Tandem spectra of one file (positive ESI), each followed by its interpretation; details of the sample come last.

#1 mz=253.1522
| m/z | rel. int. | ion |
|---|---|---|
| 84.961 | 1 |  |
| 87.045 | 13 | C4H7O2+ |
| 89.060 | 18 |  |
| 95.050 | 3 |  |
| 97.066 | 1 | C6H9O+ |
| 103.039 | 24 | C4H7O3+ |
| 103.077 | 4 |  |
| 109.066 | 3 |  |
| 121.088 | 6 |  |
| 131.070 | 8 | C6H11O3+ |
| 133.086 | 14 |  |
| 207.126 | 3 |  |
| 208.985 | 5 |  |
| 209.140 | 2 |  |
| 213.925 | 3 |  |
| 217.016 | 4 |  |
| 237.077 | 1 |  |
| 253.152 | 100 | C11H22N2NaO3+ (precursor) |
Identity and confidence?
The ion is C11H22N2NaO3+. Another ion of the same compound would help confirm this. Elutes at 0.8 min.

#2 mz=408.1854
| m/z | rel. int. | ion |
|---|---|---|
| 167.070 | 100 | C9H11O3+ |
| 168.074 | 13 |  |
| 211.097 | 15 | C11H15O4+ |
| 229.110 | 9 |  |
| 249.157 | 37 |  |
What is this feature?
The ion is C17H30NO10+. Elutes at 0.9 min.

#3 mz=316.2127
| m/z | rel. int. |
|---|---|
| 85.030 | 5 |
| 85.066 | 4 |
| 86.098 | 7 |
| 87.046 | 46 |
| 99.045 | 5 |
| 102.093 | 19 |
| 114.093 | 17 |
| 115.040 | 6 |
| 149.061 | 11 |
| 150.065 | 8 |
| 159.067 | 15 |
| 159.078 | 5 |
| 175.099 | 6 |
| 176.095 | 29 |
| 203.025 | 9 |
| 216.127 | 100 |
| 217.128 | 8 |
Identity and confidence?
Not annotated. Elutes at 1.0 min.

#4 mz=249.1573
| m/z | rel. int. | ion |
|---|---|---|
| 136.073 | 33 | C6H11NNaO+ |
| 137.077 | 3 |  |
| 249.157 | 100 | C12H22N2NaO2+ (precursor) |
What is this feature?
The ion is C12H22N2NaO2+. Elutes at 1.1 min.

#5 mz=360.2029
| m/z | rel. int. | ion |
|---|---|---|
| 81.071 | 6 |  |
| 84.082 | 4 |  |
| 102.092 | 100 | C5H12NO+ |
| 103.096 | 6 |  |
| 123.117 | 24 | C9H15+ |
| 360.202 | 43 | C17H30NO7+ (precursor) |
Which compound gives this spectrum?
C17H30NO7+; most likely C17H29NO7 as [M+H]+. No structure assigned. Elutes at 1.4 min.
Structure candidates for C17H29NO7 [M+H]+, most likely first: CC1(C)CC(OC(=O)CC(CC(=O)O)C(=O)O)CC(C)(C)N1CCO (in silico) 0.13; other 0.87

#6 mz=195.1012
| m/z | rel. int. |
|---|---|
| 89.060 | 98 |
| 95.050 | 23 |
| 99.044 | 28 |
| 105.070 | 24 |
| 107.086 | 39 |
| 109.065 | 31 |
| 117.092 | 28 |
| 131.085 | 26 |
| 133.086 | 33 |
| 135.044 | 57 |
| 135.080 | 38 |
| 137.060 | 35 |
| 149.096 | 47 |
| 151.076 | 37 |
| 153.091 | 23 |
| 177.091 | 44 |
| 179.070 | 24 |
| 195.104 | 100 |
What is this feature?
No confident match or formula. Elutes at 1.4 min.

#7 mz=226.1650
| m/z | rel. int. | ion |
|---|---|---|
| 83.086 | 4 | C6H11+ |
| 89.060 | 45 | C4H9O2+ |
| 96.081 | 16 |  |
| 100.112 | 100 |  |
| 103.076 | 95 | C5H11O2+ |
| 104.079 | 6 |  |
| 111.021 | 8 |  |
| 114.092 | 13 |  |
| 123.081 | 4 | C8H11O+ |
| 133.086 | 30 |  |
| 147.101 | 12 | C7H15O3+ (C2H9NO2 lost) |
| 149.096 | 4 |  |
| 165.112 | 4 | C7H17O4+ (C2H7NO lost) |
| 209.138 | 61 | C9H21O5+ (NH3 lost) |
| 209.165 | 48 |  |
| 210.142 | 8 |  |
What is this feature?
The ion is C9H24NO5+. Elutes at 1.5 min.

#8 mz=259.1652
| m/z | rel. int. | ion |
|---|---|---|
| 96.081 | 8 | C6H10N+ |
| 114.092 | 100 | C6H12NO+ |
| 115.095 | 8 |  |
| 206.117 | 5 | C12H16NO2+ (2 H2O + NH3 lost) |
| 224.128 | 10 | C12H18NO3+ (H2O + NH3 lost) |
| 241.155 | 20 | C12H21N2O3+ (H2O lost) |
| 259.165 | 8 | C12H23N2O4+ (precursor) |
Annotation?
C12H23N2O4+; most likely C12H22N2O4 as [M+H]+. No structure assigned. Likely class: Fatty Acyls. Elutes at 1.5 min.
Structure candidates for C12H22N2O4 [M+H]+, most likely first: NC(=O)CCCCCNC(=O)CCCCC(=O)O (in silico) 0.15; other 0.85

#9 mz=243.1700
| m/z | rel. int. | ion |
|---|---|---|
| 83.086 | 5 | C6H11+ |
| 95.050 | 4 | C6H7O+ |
| 98.985 | 12 |  |
| 101.096 | 7 | C6H13O+ |
| 102.092 | 6 | C5H12NO+ |
| 114.092 | 100 | C6H12NO+ |
| 115.095 | 7 |  |
| 131.118 | 6 | C6H15N2O+ |
| 143.010 | 9 |  |
| 208.133 | 7 | C12H18NO2+ (H2O + NH3 lost) |
| 225.160 | 8 | C12H21N2O2+ (H2O lost) |
| 243.168 | 7 | C12H23N2O3+ (precursor) |
Which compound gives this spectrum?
The ion is C12H23N2O3+. Elutes at 1.5 min.

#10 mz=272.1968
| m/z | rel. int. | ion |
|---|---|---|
| 114.092 | 100 | C6H12NO+ |
| 115.095 | 7 |  |
| 131.118 | 8 | C6H15N2O+ |
| 142.087 | 7 | C7H12NO2+ |
| 227.175 | 19 | C12H23N2O2+ (CH3NO lost) |
| 244.201 | 6 | C12H26N3O2+ (CO lost) |
| 255.170 | 4 | C13H23N2O3+ (NH3 lost) |
| 272.197 | 14 | C13H26N3O3+ (precursor) |
Annotation?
The ion is C13H26N3O3+. Likely class: Carboxylic acids and derivatives. Elutes at 1.5 min.

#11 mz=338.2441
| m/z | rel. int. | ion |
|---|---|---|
| 95.050 | 21 | C6H7O+ |
| 96.081 | 54 | C6H10N+ |
| 112.076 | 17 | C6H10NO+ |
| 113.109 | 11 |  |
| 114.092 | 55 | C6H12NO+ |
| 139.041 | 7 |  |
| 147.044 | 14 | C9H7O2+ |
| 207.150 | 36 | C12H19N2O+ |
| 208.133 | 61 | C12H18NO2+ |
| 209.140 | 11 |  |
| 209.167 | 9 |  |
| 225.160 | 16 | C12H21N2O2+ |
| 227.178 | 13 | C17H23+ |
| 228.162 | 4 |  |
| 308.195 | 6 |  |
| 320.233 | 36 | C18H30N3O2+ (H2O lost) |
| 321.136 | 11 |  |
| 338.243 | 100 | C18H32N3O3+ (precursor) |
Best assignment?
The ion is C18H32N3O3+. Elutes at 1.6 min.

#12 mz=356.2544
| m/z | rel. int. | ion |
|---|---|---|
| 87.045 | 12 | C4H7O2+ |
| 89.060 | 9 |  |
| 96.081 | 9 | C6H10N+ |
| 112.077 | 6 |  |
| 114.092 | 52 | C6H12NO+ |
| 175.099 | 5 |  |
| 207.149 | 17 | C12H19N2O+ |
| 208.136 | 6 |  |
| 225.163 | 6 | C17H21+ |
| 226.147 | 6 |  |
| 227.175 | 9 | C12H23N2O2+ |
| 228.162 | 5 |  |
| 243.174 | 6 | C17H23O+ |
| 320.233 | 51 | C18H30N3O2+ (2 H2O lost) |
| 321.239 | 12 |  |
| 338.244 | 100 | C18H32N3O3+ (H2O lost) |
| 339.248 | 30 |  |
| 356.254 | 48 | C18H34N3O4+ (precursor) |
What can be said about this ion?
The ion is C18H34N3O4+. Elutes at 1.6 min.

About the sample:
Source given for the study: environmental samples
Acquired on: Q Exactive
Study design: The design compares surface locations and body sites by untargeted metabolomics.
Preparation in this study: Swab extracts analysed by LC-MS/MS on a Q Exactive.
Area: Driver
Material: car surface swab
Study: MS Human habitat Group 3
